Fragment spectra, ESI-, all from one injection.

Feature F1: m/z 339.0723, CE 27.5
strong (>30%): 135.0090 153.0195 [C7H5O4-] 91.0190
medium (5-30%): 339.0721 [C15H15O9- precursor] 109.0296 [C6H5O2-]
weak (<5%): 136.0117 137.0246 154.0230
Result: Likely formula C15H16O9 ([M-H]-, ion C15H15O9-).

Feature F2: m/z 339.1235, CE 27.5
strong (>30%): 339.1240 [C20H19O5- precursor] 119.0504 [C8H7O-] 219.0663 [C12H11O4-]
medium (5-30%): 133.0660 [C9H9O-] 59.0139 [C2H3O2-] 175.0764 [C11H11O2-] 65.0033 [C4HO-] 93.0346 [C6H5O-] 151.0764 [C9H11O2-] 176.0116
Result: Composition C20H19O5-; not identified further.

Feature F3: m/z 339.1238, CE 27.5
strong (>30%): 339.1242 [C20H19O5- precursor] 311.1293 [C19H19O4- loss of CO]
medium (5-30%): 295.0980 [C18H15O4- loss of C2H4O] 296.1052 [C18H16O4-•] 312.1323 107.0505 [C7H7O-] 225.0924 [C15H13O2-] 281.0827 [C17H13O4- loss of C3H6O] 251.1080 [C17H15O2- loss of C3H4O3]
weak (<5%): 293.1191 [C19H17O3- loss of CH2O2]
Result: Composition C20H19O5-; not identified further.

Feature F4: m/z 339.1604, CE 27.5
strong (>30%): 293.1551 [C20H21O2- loss of CH2O2] 339.1603 [C21H23O4- precursor] 295.1705 [C20H23O2- loss of CO2] 279.1394 [C19H19O2- loss of C2H4O2]
medium (5-30%): 119.0504 [C8H7O-] 309.1496 [C20H21O3- loss of CH2O] 225.0927 [C15H13O2-] 263.1442 [C19H19O- loss of C2H4O3] 265.1602 [C19H21O- loss of C2H2O3] 294.1577
Result: Composition C21H23O4-; not identified further.

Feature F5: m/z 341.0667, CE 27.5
strong (>30%): 161.0246 [C9H5O3-] 309.0407 [C17H9O6- loss of CH4O] 311.0556 [C17H11O6- loss of CH2O] 341.0658 [C18H13O7- precursor] 326.0797 295.0249
medium (5-30%): 59.0139 [C2H3O2-] 310.0454 294.0172 89.0245 [C3H5O3-]
Result: Likely formula C18H14O7 ([M-H]-, ion C18H13O7-).
Chance of each structure for C18H14O7 [M-H]-: COc1cc(O)c2c(=O)c3c(oc2c1)C(OC)Oc1c(O)cccc1-3, p=0.21; something else, p=0.79

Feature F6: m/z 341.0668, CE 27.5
strong (>30%): 341.0667 [C18H13O7- precursor] 161.0246 [C9H5O3-] 311.0200 311.0566 [C17H11O6- loss of CH2O] 326.0430 [C17H10O7-•] 326.0802
medium (5-30%): 283.0253 325.0354 [C17H9O7- loss of CH4] 267.0301 215.0350 [C12H7O4-]
Result: Composition C18H13O7-; not identified further.

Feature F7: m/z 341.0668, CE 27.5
strong (>30%): 326.0432 [C17H10O7-•] 311.0199 341.0667 [C18H13O7- precursor] 283.0250
medium (5-30%): 255.0299 327.0468 227.0350 [C13H7O4-] 312.0231
weak (<5%): 284.0287 161.0246 [C9H5O3-]
Result: Likely formula C18H14O7 ([M-H]-, ion C18H13O7-).

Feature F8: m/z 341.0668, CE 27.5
strong (>30%): 326.0434 [C17H10O7-•] 255.0301 341.0669 [C18H13O7- precursor] 311.0200 169.0297
medium (5-30%): 227.0351 [C13H7O4-] 327.0468 217.0506 [C12H9O4-] 171.0455 [C11H7O2-] 256.0334
Result: Likely formula C18H14O7 ([M-H]-, ion C18H13O7-).

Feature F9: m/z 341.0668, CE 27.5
strong (>30%): 326.0433 [C17H10O7-•] 311.0199 341.0669 [C18H13O7- precursor] 283.0250
medium (5-30%): 255.0302 327.0468 227.0351 [C13H7O4-] 59.0127
weak (<5%): 312.0228 161.0244 [C9H5O3-]
Result: Likely formula C18H14O7 ([M-H]-, ion C18H13O7-).

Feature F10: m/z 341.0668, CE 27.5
strong (>30%): 341.0670 [C18H13O7- precursor] 326.0433 [C17H10O7-•]
medium (5-30%): 283.0251 298.0483 [C16H10O6-•] 311.0204 239.0353 171.1028 211.0402 [C13H7O3-] 111.0431 327.0471
Result: Likely formula C18H14O7 ([M-H]-, ion C18H13O7-).

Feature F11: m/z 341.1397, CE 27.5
strong (>30%): 341.1395 [C20H21O5- precursor] 57.0346 [C3H5O-] 297.1497 [C19H21O3- loss of CO2]
medium (5-30%): 161.0247 [C9H5O3-] 227.1077 [C15H15O2-] 311.0560 239.1084 [C16H15O2-] 326.0799 212.0843
weak (<5%): 177.0924 [C11H13O2-]
Result: Likely formula C20H22O5 ([M-H]-, ion C20H21O5-).

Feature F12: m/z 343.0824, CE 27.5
strong (>30%): 343.0824 [C18H15O7- precursor] 151.0039 313.0356 [C16H9O7- loss of C2H6]
medium (5-30%): 328.0592 [C17H12O7-•] 107.0140 177.0194 [C9H5O4-] 63.0240 [C5H3-] 327.0515 [C17H11O7- loss of CH4] 83.0140 [C4H3O2-]
weak (<5%): 285.0403 [C15H9O6- loss of C3H6O]
Result: Composition C18H15O7-; not identified further.

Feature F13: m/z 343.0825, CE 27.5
strong (>30%): 325.0719 [C18H13O6- loss of H2O]
medium (5-30%): 310.0482 [C17H10O6-•] 295.0249 239.0351 309.0406 [C17H9O6- loss of CH6O] 271.0977 [C16H15O4- loss of C2O3] 267.0299 227.1078 [C15H15O2-] 326.0752 282.0533 [C16H10O5-•]
Result: Composition C18H15O7-; not identified further.

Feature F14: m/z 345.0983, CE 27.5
strong (>30%): 255.0665 [C15H11O4- loss of C3H6O3] 225.0558 [C14H9O3-] 345.0980 [C18H17O7- precursor] 213.0194 271.0614 [C15H11O5- loss of C3H6O2] 269.0456 [C15H9O5- loss of C3H8O2] 108.0218 [C6H4O2-•]
medium (5-30%): 285.0406 [C15H9O6- loss of C3H8O] 241.0509 [C14H9O4-] 123.0090
Result: Composition C18H17O7-; not identified further.

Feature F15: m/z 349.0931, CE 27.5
strong (>30%): 217.0871 [C13H13O3-] 188.0479 [C11H8O3-•] 59.0139 [C2H3O2-]
medium (5-30%): 71.0139 [C3H3O2-] 89.0245 [C3H5O3-] 189.0557 [C11H9O3-] 261.1129 [C15H17O4- loss of C2O4] 101.0245 [C4H5O3-] 113.0246 [C5H5O3-] 201.1133
Result: Best ion formula, uncertain: C17H17O8-.

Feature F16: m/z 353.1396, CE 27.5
strong (>30%): 353.1396 [C21H21O5- precursor] 325.1447 [C20H21O4- loss of CO]
medium (5-30%): 295.0977 [C18H15O4- loss of C3H6O] 310.1210 [C19H18O4-•] 309.1133 [C19H17O4- loss of C2H4O] 326.1481 292.1101 [C19H16O3-•] 307.1335 [C20H19O3- loss of CH2O2] 277.0870 [C18H13O3- loss of C3H8O2] 267.0665 [C16H11O4- loss of C5H10O]
Result: Composition C21H21O5-; not identified further.

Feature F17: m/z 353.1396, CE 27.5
strong (>30%): 294.1263 [C19H18O3-•] 251.0714 [C16H11O3-] 239.0717 [C15H11O3-] 211.0767 [C14H11O2-] 309.1498 [C20H21O3- loss of CO2] 225.0560 [C14H9O3-]
medium (5-30%): 223.0764 [C15H11O2-] 353.1383 [C21H21O5- precursor] 277.1230 [C19H17O2- loss of C2H4O3] 240.0791 [C15H12O3-•]
Result: Composition C21H21O5-; not identified further.

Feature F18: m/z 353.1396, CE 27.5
strong (>30%): 291.1392 [C20H19O2- loss of CH2O3]
medium (5-30%): 338.0758 251.1080 [C17H15O2-] 305.1186 [C20H17O3- loss of CH4O2] 275.1081 [C19H15O2- loss of C2H6O3] 147.0454 [C9H7O2-] 187.0764 [C12H11O2-] 145.0297 [C9H5O2-] 323.1290 [C20H19O4- loss of CH2O] 292.1428
Result: Composition C21H21O5-; not identified further.

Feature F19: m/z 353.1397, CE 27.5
strong (>30%): 294.1262 [C19H18O3-•] 211.0763 [C14H11O2-] 309.1495 [C20H21O3- loss of CO2] 239.0714 [C15H11O3-] 251.0712 [C16H11O3-] 225.0563 [C14H9O3-]
medium (5-30%): 223.0764 [C15H11O2-] 353.1384 [C21H21O5- precursor] 240.0782 277.1239 [C19H17O2- loss of C2H4O3]
Result: Composition C21H21O5-; not identified further.

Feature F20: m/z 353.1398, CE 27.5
strong (>30%): 353.1395 [C21H21O5- precursor] 251.1079 [C17H15O2-]
medium (5-30%): 309.1496 [C20H21O3- loss of CO2] 294.1264 [C19H18O3-•] 203.0715 [C12H11O3-] 225.0922 [C15H13O2-] 279.1028 [C18H15O3- loss of C3H6O2] 252.1115 175.0402 [C10H7O3-]
weak (<5%): 310.1530
Result: Composition C21H21O5-; not identified further.

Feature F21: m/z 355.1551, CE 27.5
strong (>30%): 355.1552 [C21H23O5- precursor] 241.1237 [C16H17O2-] 226.1001 [C15H14O2-•] 135.0455 [C8H7O2-]
medium (5-30%): 311.1655 [C20H23O3- loss of CO2] 107.0504 [C7H7O-] 293.1550 [C20H21O2- loss of CH2O3] 225.0922 [C15H13O2-] 237.0924 [C16H13O2-] 207.1033 [C12H15O3-]
Result: Composition C21H23O5-; not identified further.

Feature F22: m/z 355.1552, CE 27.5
strong (>30%): 311.1654 [C20H23O3- loss of CO2] 355.1555 [C21H23O5- precursor] 207.1028 [C12H15O3-] 293.1551 [C20H21O2- loss of CH2O3] 237.0926 [C16H13O2-]
medium (5-30%): 309.1496 [C20H21O3- loss of CH2O2] 241.1236 [C16H17O2-] 312.1693 187.0771 [C12H11O2-] 253.1236 [C17H17O2-]
Result: Level 3: C21H24O5 | [M-H]- | C1c2c(OC)cc(CCc3ccccc3)c(C(=O)O)c2OC1C(C)(C)O or isomer. Belongs to Phenylpropanoids and polyketides / Stilbenes.

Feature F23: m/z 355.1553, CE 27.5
strong (>30%): 355.1552 [C21H23O5- precursor] 237.0921 [C16H13O2-]
medium (5-30%): 311.1653 [C20H23O3- loss of CO2] 293.1550 [C20H21O2- loss of CH2O3] 238.0989 177.0921 [C11H13O2-] 253.1236 [C17H17O2-] 325.1446 [C20H21O4- loss of CH2O] 161.0244 [C9H5O3-]
weak (<5%): 71.0503 [C4H7O-]
Result: Composition C21H23O5-; not identified further. Class: Stilbenes.

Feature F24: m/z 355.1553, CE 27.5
strong (>30%): 355.1553 [C21H23O5- precursor] 296.1420 [C19H20O3-•]
medium (5-30%): 311.1656 [C20H23O3- loss of CO2] 225.0923 [C15H13O2-] 205.0870 [C12H13O3-] 226.0994 [C15H14O2-•] 253.0871 [C16H13O3-] 135.0452 [C8H7O2-] 150.0325 [C8H6O3-•] 340.1319 [C20H20O5-•]
Result: Composition C21H23O5-; not identified further. Class: Stilbenes.

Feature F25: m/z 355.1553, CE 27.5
strong (>30%): 355.1552 [C21H23O5- precursor] 241.1236 [C16H17O2-] 135.0454 [C8H7O2-]
medium (5-30%): 226.1000 [C15H14O2-•] 107.0505 [C7H7O-] 225.0924 [C15H13O2-]
weak (<5%): 242.1268 227.1035 311.1644 293.1555 [C20H21O2- loss of CH2O3]
Result: Composition C21H23O5-; not identified further.

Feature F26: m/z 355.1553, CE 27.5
strong (>30%): 355.1554 [C21H23O5- precursor] 293.1550 [C20H21O2- loss of CH2O3]
medium (5-30%): 281.1549 [C19H21O2- loss of C2H2O3] 311.1653 [C20H23O3- loss of CO2] 225.0923 [C15H13O2-] 237.0924 [C16H13O2-] 278.1316 [C19H18O2-•]
weak (<5%): 294.1584 282.1579 187.0765 [C12H11O2-]
Result: Composition C21H23O5-; not identified further.

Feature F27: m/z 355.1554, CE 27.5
strong (>30%): 311.1654 [C20H23O3- loss of CO2] 355.1553 [C21H23O5- precursor] 237.0923 [C16H13O2-] 207.1026 [C12H15O3-] 293.1551 [C20H21O2- loss of CH2O3]
medium (5-30%): 309.1500 [C20H21O3- loss of CH2O2] 241.1236 [C16H17O2-] 187.0766 [C12H11O2-] 312.1687 238.0988
Result: Level 3: C21H24O5 | [M-H]- | COc1cc(CCc2ccccc2)c(C(=O)O)c2c1CC(C(C)(C)O)O2 or isomer. Belongs to Phenylpropanoids and polyketides > Stilbenes.

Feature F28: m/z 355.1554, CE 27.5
strong (>30%): 355.1554 [C21H23O5- precursor] 226.1001 [C15H14O2-•] 241.1236 [C16H17O2-] 135.0454 [C8H7O2-] 286.0851 [C16H14O5-•]
medium (5-30%): 195.0305 [C9H7O5-] 311.1661 [C20H23O3- loss of CO2] 107.0504 [C7H7O-] 241.0873 [C15H13O3-] 227.0714 [C14H11O3-]
Result: Composition C21H23O5-; not identified further.

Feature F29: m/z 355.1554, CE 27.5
strong (>30%): 355.1556 [C21H23O5- precursor] 135.0454 [C8H7O2-] 219.0664 [C12H11O4-] 253.1236 [C17H17O2-] 237.0923 [C16H13O2-]
medium (5-30%): 293.1550 [C20H21O2- loss of CH2O3] 311.1654 [C20H23O3- loss of CO2] 81.0346 [C5H5O-] 133.0661 [C9H9O-] 238.0991
Result: Composition C21H23O5-; not identified further.

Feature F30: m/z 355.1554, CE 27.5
strong (>30%): 355.1552 [C21H23O5- precursor]
medium (5-30%): 205.1234 [C13H17O2-] 135.0454 [C8H7O2-] 151.0402 [C8H7O3-] 249.1130 [C14H17O4-] 190.1004 [C12H14O2-•] 149.0245 [C8H5O3-] 226.1002 [C15H14O2-•] 121.0297 [C7H5O2-] 241.1239 [C16H17O2-]
Result: Composition C21H23O5-; not identified further.

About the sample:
Organism listed for the study: Amorpha fruticosa
Mass spectrometer: Q Exactive
Data set: Reference metabolome of Amorpha fruticosa, several tissues, redundant spectra removed
